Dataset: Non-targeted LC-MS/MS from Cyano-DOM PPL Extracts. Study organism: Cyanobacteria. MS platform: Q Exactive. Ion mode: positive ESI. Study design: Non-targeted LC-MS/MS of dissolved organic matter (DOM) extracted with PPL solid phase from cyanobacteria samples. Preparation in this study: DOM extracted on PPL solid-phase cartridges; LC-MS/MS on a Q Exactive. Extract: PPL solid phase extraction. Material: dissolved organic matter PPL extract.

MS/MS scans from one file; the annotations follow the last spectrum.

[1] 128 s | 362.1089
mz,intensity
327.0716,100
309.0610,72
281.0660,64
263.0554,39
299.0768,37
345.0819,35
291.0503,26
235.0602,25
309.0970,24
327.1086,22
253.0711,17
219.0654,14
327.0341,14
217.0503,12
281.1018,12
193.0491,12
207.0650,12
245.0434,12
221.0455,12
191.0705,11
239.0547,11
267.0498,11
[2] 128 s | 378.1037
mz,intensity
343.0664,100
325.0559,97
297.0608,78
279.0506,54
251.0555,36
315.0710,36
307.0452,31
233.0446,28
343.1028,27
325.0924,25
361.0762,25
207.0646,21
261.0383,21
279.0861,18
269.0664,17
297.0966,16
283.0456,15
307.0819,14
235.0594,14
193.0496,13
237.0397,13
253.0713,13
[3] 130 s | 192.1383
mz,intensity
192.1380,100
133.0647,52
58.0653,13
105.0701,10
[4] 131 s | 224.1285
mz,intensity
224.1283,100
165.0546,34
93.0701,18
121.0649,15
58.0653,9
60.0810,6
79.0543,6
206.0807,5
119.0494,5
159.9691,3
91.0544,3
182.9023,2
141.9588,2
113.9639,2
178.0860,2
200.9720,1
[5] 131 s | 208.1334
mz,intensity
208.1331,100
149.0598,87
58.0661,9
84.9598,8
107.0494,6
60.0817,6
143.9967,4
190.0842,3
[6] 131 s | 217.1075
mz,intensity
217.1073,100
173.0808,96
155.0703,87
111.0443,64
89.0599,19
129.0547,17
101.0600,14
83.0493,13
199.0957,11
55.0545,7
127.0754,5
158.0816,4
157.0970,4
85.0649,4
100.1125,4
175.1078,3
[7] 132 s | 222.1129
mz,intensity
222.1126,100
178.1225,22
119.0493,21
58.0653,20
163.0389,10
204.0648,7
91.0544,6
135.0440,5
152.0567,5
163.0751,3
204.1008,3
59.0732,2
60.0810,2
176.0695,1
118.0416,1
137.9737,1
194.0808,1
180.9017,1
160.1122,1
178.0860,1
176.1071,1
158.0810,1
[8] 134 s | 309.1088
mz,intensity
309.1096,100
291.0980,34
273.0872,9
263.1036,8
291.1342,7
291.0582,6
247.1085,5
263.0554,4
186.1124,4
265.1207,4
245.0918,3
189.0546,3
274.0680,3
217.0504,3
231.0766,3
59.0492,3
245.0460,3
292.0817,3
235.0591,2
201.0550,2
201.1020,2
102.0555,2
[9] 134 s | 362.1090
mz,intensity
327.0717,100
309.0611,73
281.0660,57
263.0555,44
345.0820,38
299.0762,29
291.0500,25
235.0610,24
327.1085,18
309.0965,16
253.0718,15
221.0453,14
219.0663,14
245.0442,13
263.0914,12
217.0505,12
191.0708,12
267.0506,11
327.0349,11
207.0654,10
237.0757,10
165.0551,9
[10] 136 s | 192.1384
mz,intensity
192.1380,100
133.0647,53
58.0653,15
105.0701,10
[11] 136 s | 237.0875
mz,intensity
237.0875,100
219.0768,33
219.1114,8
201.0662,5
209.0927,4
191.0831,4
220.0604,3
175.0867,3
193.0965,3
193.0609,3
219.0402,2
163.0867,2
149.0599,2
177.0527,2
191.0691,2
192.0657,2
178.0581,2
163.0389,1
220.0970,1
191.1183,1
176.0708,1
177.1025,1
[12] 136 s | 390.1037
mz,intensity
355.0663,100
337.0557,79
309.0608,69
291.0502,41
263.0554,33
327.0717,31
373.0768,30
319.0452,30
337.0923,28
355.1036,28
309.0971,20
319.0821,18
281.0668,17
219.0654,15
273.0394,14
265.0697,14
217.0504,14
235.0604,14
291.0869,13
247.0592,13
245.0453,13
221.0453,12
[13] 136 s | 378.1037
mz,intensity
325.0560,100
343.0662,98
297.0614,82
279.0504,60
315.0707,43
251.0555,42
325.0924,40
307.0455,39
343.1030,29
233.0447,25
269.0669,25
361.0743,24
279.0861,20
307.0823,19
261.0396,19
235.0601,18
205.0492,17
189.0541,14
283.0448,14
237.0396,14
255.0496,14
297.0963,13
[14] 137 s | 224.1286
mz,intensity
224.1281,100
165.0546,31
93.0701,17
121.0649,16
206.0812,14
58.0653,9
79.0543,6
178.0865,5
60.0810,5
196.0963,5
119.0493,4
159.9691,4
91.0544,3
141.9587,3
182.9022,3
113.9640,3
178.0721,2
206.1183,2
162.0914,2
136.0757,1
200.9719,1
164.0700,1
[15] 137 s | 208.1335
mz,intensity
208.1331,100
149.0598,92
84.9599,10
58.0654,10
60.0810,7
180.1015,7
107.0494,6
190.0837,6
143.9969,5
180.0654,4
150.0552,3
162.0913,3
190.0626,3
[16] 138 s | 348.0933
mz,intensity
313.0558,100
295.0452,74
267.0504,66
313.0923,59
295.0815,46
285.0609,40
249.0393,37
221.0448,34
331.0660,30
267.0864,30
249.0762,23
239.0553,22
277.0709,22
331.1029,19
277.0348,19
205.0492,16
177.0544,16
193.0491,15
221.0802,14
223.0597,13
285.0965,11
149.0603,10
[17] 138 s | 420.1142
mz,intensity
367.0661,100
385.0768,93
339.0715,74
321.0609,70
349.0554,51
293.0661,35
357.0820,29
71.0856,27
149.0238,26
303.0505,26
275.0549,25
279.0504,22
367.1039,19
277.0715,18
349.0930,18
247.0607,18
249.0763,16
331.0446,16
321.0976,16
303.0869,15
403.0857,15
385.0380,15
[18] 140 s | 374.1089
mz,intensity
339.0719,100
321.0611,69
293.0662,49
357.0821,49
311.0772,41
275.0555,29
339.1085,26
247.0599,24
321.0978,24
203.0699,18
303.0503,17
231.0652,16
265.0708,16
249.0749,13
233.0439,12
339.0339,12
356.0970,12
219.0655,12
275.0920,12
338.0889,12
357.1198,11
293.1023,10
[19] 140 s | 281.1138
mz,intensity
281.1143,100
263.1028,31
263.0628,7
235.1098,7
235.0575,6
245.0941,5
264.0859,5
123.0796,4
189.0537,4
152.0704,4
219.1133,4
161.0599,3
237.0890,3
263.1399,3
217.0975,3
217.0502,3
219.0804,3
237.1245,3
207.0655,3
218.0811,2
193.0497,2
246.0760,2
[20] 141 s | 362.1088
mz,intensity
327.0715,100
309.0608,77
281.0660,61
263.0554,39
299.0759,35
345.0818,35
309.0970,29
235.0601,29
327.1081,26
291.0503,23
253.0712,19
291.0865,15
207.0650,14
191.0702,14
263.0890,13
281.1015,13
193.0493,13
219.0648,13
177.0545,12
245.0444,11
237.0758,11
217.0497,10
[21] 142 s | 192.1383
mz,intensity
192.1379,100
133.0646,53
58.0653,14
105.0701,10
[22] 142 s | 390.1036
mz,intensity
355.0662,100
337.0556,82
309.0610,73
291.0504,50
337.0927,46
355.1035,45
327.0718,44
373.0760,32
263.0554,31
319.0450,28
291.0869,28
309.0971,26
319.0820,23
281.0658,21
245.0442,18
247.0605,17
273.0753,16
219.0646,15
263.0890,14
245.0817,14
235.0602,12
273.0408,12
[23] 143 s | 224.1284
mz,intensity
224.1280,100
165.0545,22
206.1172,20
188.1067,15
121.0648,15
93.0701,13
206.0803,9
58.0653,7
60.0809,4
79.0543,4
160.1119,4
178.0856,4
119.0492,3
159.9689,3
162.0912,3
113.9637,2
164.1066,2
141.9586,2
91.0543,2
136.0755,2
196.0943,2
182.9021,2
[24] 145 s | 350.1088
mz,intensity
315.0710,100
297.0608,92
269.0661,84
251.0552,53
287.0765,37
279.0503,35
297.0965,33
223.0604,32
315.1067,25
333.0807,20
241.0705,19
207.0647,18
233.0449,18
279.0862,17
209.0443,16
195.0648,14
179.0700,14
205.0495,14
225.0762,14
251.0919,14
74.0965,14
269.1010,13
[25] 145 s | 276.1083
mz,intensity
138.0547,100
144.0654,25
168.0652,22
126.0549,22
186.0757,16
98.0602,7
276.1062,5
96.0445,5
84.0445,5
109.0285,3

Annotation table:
1 (362.1089): Likely formula C14H16O10 ([M+NH4]+, ion C14H20NO10+).
Assigned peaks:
m/z 191.0705 C11H11O3+
m/z 193.0491 C10H9O4+
m/z 207.0650 C11H11O4+
m/z 217.0503 C12H9O4+
m/z 219.0654 C12H11O4+
m/z 221.0455 C11H9O5+
m/z 235.0602 C12H11O5+
m/z 239.0547 C11H11O6+
m/z 245.0434 C13H9O5+
m/z 253.0711 C12H13O6+
m/z 263.0554 C13H11O6+ (CH9NO4 lost)
m/z 267.0498 C12H11O7+ (C2H9NO3 lost)
m/z 281.0660 C13H13O7+ (CH7NO3 lost)
m/z 291.0503 C14H11O7+ (H9NO3 lost)
m/z 299.0768 C13H15O8+ (CH5NO2 lost)
m/z 309.0610 C14H13O8+ (2 H2O + NH3 lost)
m/z 327.0716 C14H15O9+ (H2O + NH3 lost)
m/z 345.0819 C14H17O10+ (NH3 lost)
2 (378.1037): Likely formula C14H16O11 ([M+NH4]+, ion C14H20NO11+).
Assigned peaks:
m/z 193.0496 C10H9O4+
m/z 207.0646 C11H11O4+
m/z 233.0446 C12H9O5+
m/z 235.0594 C12H11O5+
m/z 237.0397 C11H9O6+
m/z 251.0555 C12H11O6+
m/z 253.0713 C12H13O6+
m/z 261.0383 C13H9O6+
m/z 269.0664 C12H13O7+
m/z 279.0506 C13H11O7+ (CH9NO4 lost)
m/z 283.0456 C12H11O8+ (C2H9NO3 lost)
m/z 297.0608 C13H13O8+ (CH7NO3 lost)
m/z 307.0452 C14H11O8+ (H9NO3 lost)
m/z 315.0710 C13H15O9+ (CH5NO2 lost)
m/z 325.0559 C14H13O9+ (2 H2O + NH3 lost)
m/z 343.0664 C14H15O10+ (H2O + NH3 lost)
m/z 361.0762 C14H17O11+ (NH3 lost)
3 (192.1383): Composition C12H18NO+; not identified further. (p = 0.91).
Structure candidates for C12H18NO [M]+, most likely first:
(4-acetylphenyl)methyl-trimethylazanium, CC(=O)c1ccc(C[N+](C)(C)C)cc1: 30%
none of these: 70%
Assigned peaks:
m/z 58.0653 C3H8N+
m/z 105.0701 C8H9+ (C4H9NO lost)
m/z 133.0647 C9H9O+ (C3H9N lost)
m/z 192.1380 C12H18NO+ precursor
4 (224.1285): Composition C12H18NO3+; not identified further. (p = 1.00).
Assigned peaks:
m/z 58.0653 C3H8N+
m/z 60.0810 C3H10N+
m/z 79.0543 C6H7+
m/z 91.0544 C7H7+
m/z 93.0701 C7H9+
m/z 119.0494 C8H7O+
m/z 121.0649 C8H9O+
m/z 165.0546 C9H9O3+ (C3H9N lost)
m/z 178.0860 C10H12NO2+ (C2H6O lost)
m/z 224.1283 C12H18NO3+ precursor
5 (208.1334): Composition C12H18NO2+; not identified further. (p = 1.00).
Assigned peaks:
m/z 58.0661 C3H8N+
m/z 60.0817 C3H10N+
m/z 107.0494 C7H7O+
m/z 149.0598 C9H9O2+ (C3H9N lost)
m/z 208.1331 C12H18NO2+ precursor
6 (217.1075): Composition C10H17O5+; not identified further. (p = 0.99).
Assigned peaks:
m/z 55.0545 C4H7+
m/z 83.0493 C5H7O+
m/z 89.0599 C4H9O2+
m/z 101.0600 C5H9O2+
m/z 111.0443 C6H7O2+
m/z 127.0754 C7H11O2+ (C3H6O3 lost)
m/z 129.0547 C6H9O3+ (C4H8O2 lost)
m/z 155.0703 C8H11O3+ (C2H6O2 lost)
m/z 173.0808 C8H13O4+ (C2H4O lost)
m/z 199.0957 C10H15O4+ (H2O lost)
m/z 217.1073 C10H17O5+ precursor
7 (222.1129): Composition C12H16NO3+; not identified further. (p = 1.00).
Structure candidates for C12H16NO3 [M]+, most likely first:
C[N+](C)(C)CC(=O)c1ccc(C(=O)O)cc1 (in silico): 9%
C[N+](C)(C)C(C(=O)O)C(=O)c1ccccc1 (in silico): 7%
none of these: 84%
Assigned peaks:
m/z 58.0653 C3H8N+
m/z 60.0810 C3H10N+
m/z 91.0544 C7H7+
m/z 119.0493 C8H7O+
m/z 135.0440 C8H7O2+ (C4H9NO lost)
m/z 160.1122 C11H14N+ (CH2O3 lost)
m/z 163.0389 C9H7O3+ (C3H9N lost)
m/z 163.0751 C10H11O2+ (C2H5NO lost)
m/z 178.0860 C10H12NO2+ (C2H4O lost)
m/z 178.1225 C11H16NO+ (CO2 lost)
m/z 194.0808 C10H12NO3+ (C2H4 lost)
m/z 204.1008 C12H14NO2+ (H2O lost)
m/z 222.1126 C12H16NO3+ precursor
8 (309.1088): Likely formula C14H16N2O6 ([M+H]+, ion C14H17N2O6+).
Structure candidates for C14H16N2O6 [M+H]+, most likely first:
Indicaxanthin, O=C([O-])C1=CC(=CC=[N+]2CCCC2C(=O)O)CC(C(=O)O)N1: 27%
O=C(O)C1C=CCC2=C1N=C1CC(O)C(O)C(C(=O)O)C1N2 (in silico): 3%
O=C(O)C1C=CCC2=NC3C(O)(CC=CC3(O)C(=O)O)NC21 (in silico): 3%
none of these: 67%
Assigned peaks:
m/z 59.0492 C3H7O+
m/z 102.0555 C4H8NO2+
m/z 189.0546 C11H9O3+
m/z 201.0550 C12H9O3+
m/z 201.1020 C12H13N2O+
m/z 217.0504 C12H9O4+ (C2H8N2O2 lost)
m/z 231.0766 C12H11N2O3+ (C2H6O3 lost)
m/z 235.0591 C12H11O5+ (C2H6N2O lost)
m/z 245.0460 C13H9O5+ (CH8N2O lost)
m/z 245.0918 C13H13N2O3+ (CH2O2 + H2O lost)
m/z 247.1085 C13H15N2O3+ (CH2O3 lost)
m/z 263.0554 C13H11O6+ (CH6N2 lost)
m/z 263.1036 C13H15N2O4+ (CH2O2 lost)
m/z 273.0872 C14H13N2O4+ (2 H2O lost)
m/z 291.0980 C14H15N2O5+ (H2O lost)
m/z 292.0817 C14H14NO6+ (NH3 lost)
m/z 309.1096 C14H17N2O6+ precursor
9 (362.1090): Likely formula C14H16O10 ([M+NH4]+, ion C14H20NO10+).
Assigned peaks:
m/z 165.0551 C9H9O3+
m/z 191.0708 C11H11O3+
m/z 207.0654 C11H11O4+
m/z 217.0505 C12H9O4+
m/z 219.0663 C12H11O4+
m/z 221.0453 C11H9O5+
m/z 235.0610 C12H11O5+
m/z 237.0757 C12H13O5+
m/z 245.0442 C13H9O5+
m/z 253.0718 C12H13O6+
m/z 263.0555 C13H11O6+ (CH9NO4 lost)
m/z 267.0506 C12H11O7+ (C2H9NO3 lost)
m/z 281.0660 C13H13O7+ (CH7NO3 lost)
m/z 291.0500 C14H11O7+ (H9NO3 lost)
m/z 299.0762 C13H15O8+ (CH5NO2 lost)
m/z 309.0611 C14H13O8+ (2 H2O + NH3 lost)
m/z 327.0717 C14H15O9+ (H2O + NH3 lost)
m/z 345.0820 C14H17O10+ (NH3 lost)
10 (192.1384): Composition C12H18NO+; not identified further.
Structure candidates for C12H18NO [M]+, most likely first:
(4-acetylphenyl)methyl-trimethylazanium, CC(=O)c1ccc(C[N+](C)(C)C)cc1: 30%
none of these: 70%
Assigned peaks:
m/z 58.0653 C3H8N+
m/z 105.0701 C8H9+ (C4H9NO lost)
m/z 133.0647 C9H9O+ (C3H9N lost)
m/z 192.1380 C12H18NO+ precursor
11 (237.0875): Composition C11H13N2O4+; not identified further. (p = 1.00).
Assigned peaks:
m/z 149.0599 C9H9O2+ (C2H4N2O2 lost)
m/z 163.0389 C9H7O3+ (C2H6N2O lost)
m/z 163.0867 C9H11N2O+ (C2H2O3 lost)
m/z 175.0867 C10H11N2O+ (CH2O3 lost)
m/z 176.0708 C10H10NO2+ (CH3NO2 lost)
m/z 192.0657 C10H10NO3+ (CH3NO lost)
m/z 193.0609 C9H9N2O3+ (C2H4O lost)
m/z 193.0965 C10H13N2O2+ (CO2 lost)
m/z 201.0662 C11H9N2O2+ (2 H2O lost)
m/z 209.0927 C10H13N2O3+ (CO lost)
m/z 219.0768 C11H11N2O3+ (H2O lost)
m/z 220.0604 C11H10NO4+ (NH3 lost)
m/z 237.0875 C11H13N2O4+ precursor
12 (390.1037): Likely formula C15H16O11 ([M+NH4]+, ion C15H20NO11+). (p = 1.00).
Assigned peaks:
m/z 217.0504 C12H9O4+
m/z 219.0654 C12H11O4+
m/z 221.0453 C11H9O5+
m/z 235.0604 C12H11O5+
m/z 245.0453 C13H9O5+
m/z 247.0592 C13H11O5+
m/z 263.0554 C13H11O6+
m/z 265.0697 C13H13O6+
m/z 273.0394 C14H9O6+
m/z 281.0668 C13H13O7+
m/z 291.0502 C14H11O7+ (CH9NO4 lost)
m/z 309.0608 C14H13O8+ (CH7NO3 lost)
m/z 319.0452 C15H11O8+ (H9NO3 lost)
m/z 327.0717 C14H15O9+ (CH5NO2 lost)
m/z 337.0557 C15H13O9+ (2 H2O + NH3 lost)
m/z 355.0663 C15H15O10+ (H2O + NH3 lost)
m/z 373.0768 C15H17O11+ (NH3 lost)
13 (378.1037): Likely formula C14H16O11 ([M+NH4]+, ion C14H20NO11+).
Assigned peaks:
m/z 189.0541 C11H9O3+
m/z 205.0492 C11H9O4+
m/z 233.0447 C12H9O5+
m/z 235.0601 C12H11O5+
m/z 237.0396 C11H9O6+
m/z 251.0555 C12H11O6+
m/z 255.0496 C11H11O7+
m/z 261.0396 C13H9O6+
m/z 269.0669 C12H13O7+
m/z 279.0504 C13H11O7+ (CH9NO4 lost)
m/z 283.0448 C12H11O8+ (C2H9NO3 lost)
m/z 297.0614 C13H13O8+ (CH7NO3 lost)
m/z 307.0455 C14H11O8+ (H9NO3 lost)
m/z 315.0707 C13H15O9+ (CH5NO2 lost)
m/z 325.0560 C14H13O9+ (2 H2O + NH3 lost)
m/z 343.0662 C14H15O10+ (H2O + NH3 lost)
14 (224.1286): Composition C12H18NO3+; not identified further. (p = 1.00).
Assigned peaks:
m/z 58.0653 C3H8N+
m/z 60.0810 C3H10N+
m/z 79.0543 C6H7+
m/z 91.0544 C7H7+
m/z 93.0701 C7H9+
m/z 119.0493 C8H7O+
m/z 121.0649 C8H9O+
m/z 136.0757 C8H10NO+ (C4H8O2 lost)
m/z 162.0914 C10H12NO+ (C2H6O2 lost)
m/z 164.0700 C9H10NO2+ (C3H8O lost)
m/z 165.0546 C9H9O3+ (C3H9N lost)
m/z 178.0865 C10H12NO2+ (C2H6O lost)
m/z 196.0963 C10H14NO3+ (C2H4 lost)
m/z 206.1183 C12H16NO2+ (H2O lost)
m/z 224.1281 C12H18NO3+ precursor
15 (208.1335): Composition C12H18NO2+; not identified further.
Assigned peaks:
m/z 58.0654 C3H8N+
m/z 60.0810 C3H10N+
m/z 107.0494 C7H7O+
m/z 149.0598 C9H9O2+ (C3H9N lost)
m/z 180.1015 C10H14NO2+ (C2H4 lost)
m/z 208.1331 C12H18NO2+ precursor
16 (348.0933): Likely formula C13H14O10 ([M+NH4]+, ion C13H18NO10+).
Assigned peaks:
m/z 149.0603 C9H9O2+
m/z 177.0544 C10H9O3+
m/z 193.0491 C10H9O4+
m/z 205.0492 C11H9O4+
m/z 221.0448 C11H9O5+
m/z 221.0802 C12H13O4+
m/z 223.0597 C11H11O5+
m/z 239.0553 C11H11O6+
m/z 249.0393 C12H9O6+ (CH9NO4 lost)
m/z 267.0504 C12H11O7+ (CH7NO3 lost)
m/z 277.0348 C13H9O7+ (H9NO3 lost)
m/z 285.0609 C12H13O8+ (CH5NO2 lost)
m/z 295.0452 C13H11O8+ (2 H2O + NH3 lost)
m/z 313.0558 C13H13O9+ (H2O + NH3 lost)
m/z 331.0660 C13H15O10+ (NH3 lost)
17 (420.1142): Likely formula C16H18O12 ([M+NH4]+, ion C16H22NO12+). (p = 0.98).
Assigned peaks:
m/z 71.0856 C5H11+
m/z 149.0238 C8H5O3+
m/z 247.0607 C13H11O5+
m/z 249.0763 C13H13O5+
m/z 275.0549 C14H11O6+
m/z 277.0715 C14H13O6+
m/z 279.0504 C13H11O7+
m/z 293.0661 C14H13O7+
m/z 303.0505 C15H11O7+
m/z 321.0609 C15H13O8+ (CH9NO4 lost)
m/z 331.0446 C16H11O8+ (H11NO4 lost)
m/z 339.0715 C15H15O9+ (CH7NO3 lost)
m/z 349.0554 C16H13O9+ (H9NO3 lost)
m/z 357.0820 C15H17O10+ (CH5NO2 lost)
m/z 367.0661 C16H15O10+ (2 H2O + NH3 lost)
m/z 385.0768 C16H17O11+ (H2O + NH3 lost)
m/z 403.0857 C16H19O12+ (NH3 lost)
18 (374.1089): Likely formula C15H16O10 ([M+NH4]+, ion C15H20NO10+).
Assigned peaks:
m/z 203.0699 C12H11O3+
m/z 219.0655 C12H11O4+
m/z 231.0652 C13H11O4+
m/z 233.0439 C12H9O5+
m/z 247.0599 C13H11O5+
m/z 249.0749 C13H13O5+
m/z 265.0708 C13H13O6+
m/z 275.0555 C14H11O6+ (CH9NO4 lost)
m/z 293.0662 C14H13O7+ (CH7NO3 lost)
m/z 303.0503 C15H11O7+ (H9NO3 lost)
m/z 311.0772 C14H15O8+ (CH5NO2 lost)
m/z 321.0611 C15H13O8+ (2 H2O + NH3 lost)
m/z 338.0889 C15H16NO8+ (2 H2O lost)
m/z 339.0719 C15H15O9+ (H2O + NH3 lost)
m/z 356.0970 C15H18NO9+ (H2O lost)
m/z 357.0821 C15H17O10+ (NH3 lost)
19 (281.1138): Composition C13H17N2O5+; not identified further. (p = 1.00).
Assigned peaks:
m/z 123.0796 C8H11O+
m/z 152.0704 C8H10NO2+
m/z 161.0599 C10H9O2+
m/z 189.0537 C11H9O3+ (C2H8N2O2 lost)
m/z 193.0497 C10H9O4+ (C3H8N2O lost)
m/z 207.0655 C11H11O4+ (C2H6N2O lost)
m/z 217.0502 C12H9O4+ (CH8N2O lost)
m/z 217.0975 C12H13N2O2+ (CH2O2 + H2O lost)
m/z 218.0811 C12H12NO3+ (CH5NO2 lost)
m/z 219.1133 C12H15N2O2+ (CH2O3 lost)
m/z 237.1245 C12H17N2O3+ (CO2 lost)
m/z 246.0760 C13H12NO4+ (H2O + NH3 lost)
m/z 263.1028 C13H15N2O4+ (H2O lost)
m/z 264.0859 C13H14NO5+ (NH3 lost)
m/z 281.1143 C13H17N2O5+ precursor
20 (362.1088): Likely formula C14H16O10 ([M+NH4]+, ion C14H20NO10+). (p = 1.00).
Assigned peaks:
m/z 177.0545 C10H9O3+
m/z 191.0702 C11H11O3+
m/z 193.0493 C10H9O4+
m/z 207.0650 C11H11O4+
m/z 217.0497 C12H9O4+
m/z 219.0648 C12H11O4+
m/z 235.0601 C12H11O5+
m/z 237.0758 C12H13O5+
m/z 245.0444 C13H9O5+
m/z 253.0712 C12H13O6+
m/z 263.0554 C13H11O6+ (CH9NO4 lost)
m/z 281.0660 C13H13O7+ (CH7NO3 lost)
m/z 291.0503 C14H11O7+ (H9NO3 lost)
m/z 299.0759 C13H15O8+ (CH5NO2 lost)
m/z 309.0608 C14H13O8+ (2 H2O + NH3 lost)
m/z 327.0715 C14H15O9+ (H2O + NH3 lost)
m/z 345.0818 C14H17O10+ (NH3 lost)
21 (192.1383): Composition C12H18NO+; not identified further.
Structure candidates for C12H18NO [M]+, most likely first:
(4-acetylphenyl)methyl-trimethylazanium, CC(=O)c1ccc(C[N+](C)(C)C)cc1: 30%
none of these: 70%
Assigned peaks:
m/z 58.0653 C3H8N+
m/z 105.0701 C8H9+ (C4H9NO lost)
m/z 133.0646 C9H9O+ (C3H9N lost)
m/z 192.1379 C12H18NO+ precursor
22 (390.1036): Likely formula C15H16O11 ([M+NH4]+, ion C15H20NO11+).
Assigned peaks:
m/z 219.0646 C12H11O4+
m/z 235.0602 C12H11O5+
m/z 245.0442 C13H9O5+
m/z 245.0817 C14H13O4+
m/z 247.0605 C13H11O5+
m/z 263.0554 C13H11O6+
m/z 273.0408 C14H9O6+
m/z 281.0658 C13H13O7+
m/z 291.0504 C14H11O7+ (CH9NO4 lost)
m/z 309.0610 C14H13O8+ (CH7NO3 lost)
m/z 319.0450 C15H11O8+ (H9NO3 lost)
m/z 327.0718 C14H15O9+ (CH5NO2 lost)
m/z 337.0556 C15H13O9+ (2 H2O + NH3 lost)
m/z 355.0662 C15H15O10+ (H2O + NH3 lost)
m/z 373.0760 C15H17O11+ (NH3 lost)
23 (224.1284): Composition C12H18NO3+; not identified further. (p = 0.98).
Assigned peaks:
m/z 58.0653 C3H8N+
m/z 60.0809 C3H10N+
m/z 79.0543 C6H7+
m/z 91.0543 C7H7+
m/z 93.0701 C7H9+
m/z 119.0492 C8H7O+
m/z 121.0648 C8H9O+
m/z 136.0755 C8H10NO+ (C4H8O2 lost)
m/z 160.1119 C11H14N+ (CH2O2 + H2O lost)
m/z 162.0912 C10H12NO+ (C2H6O2 lost)
m/z 164.1066 C10H14NO+ (C2H4O2 lost)
m/z 165.0545 C9H9O3+ (C3H9N lost)
m/z 178.0856 C10H12NO2+ (C2H6O lost)
m/z 188.1067 C12H14NO+ (2 H2O lost)
m/z 206.1172 C12H16NO2+ (H2O lost)
m/z 224.1280 C12H18NO3+ precursor
24 (350.1088): Likely formula C13H16O10 ([M+NH4]+, ion C13H20NO10+).
Assigned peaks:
m/z 179.0700 C10H11O3+
m/z 195.0648 C10H11O4+
m/z 205.0495 C11H9O4+
m/z 207.0647 C11H11O4+
m/z 209.0443 C10H9O5+
m/z 223.0604 C11H11O5+
m/z 225.0762 C11H13O5+
m/z 233.0449 C12H9O5+
m/z 241.0705 C11H13O6+
m/z 251.0552 C12H11O6+ (CH9NO4 lost)
m/z 269.0661 C12H13O7+ (CH7NO3 lost)
m/z 279.0503 C13H11O7+ (H9NO3 lost)
m/z 287.0765 C12H15O8+ (CH5NO2 lost)
m/z 297.0608 C13H13O8+ (2 H2O + NH3 lost)
m/z 315.0710 C13H15O9+ (H2O + NH3 lost)
m/z 333.0807 C13H17O10+ (NH3 lost)
25 (276.1083): Composition C11H18NO7+; not identified further. Class: Organooxygen compounds.
Assigned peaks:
m/z 84.0445 C4H6NO+
m/z 96.0445 C5H6NO+
m/z 98.0602 C5H8NO+
m/z 126.0549 C6H8NO2+
m/z 138.0547 C7H8NO2+
m/z 144.0654 C6H10NO3+
m/z 168.0652 C8H10NO3+
m/z 186.0757 C8H12NO4+ (C3H6O3 lost)
m/z 276.1062 C11H18NO7+ precursor
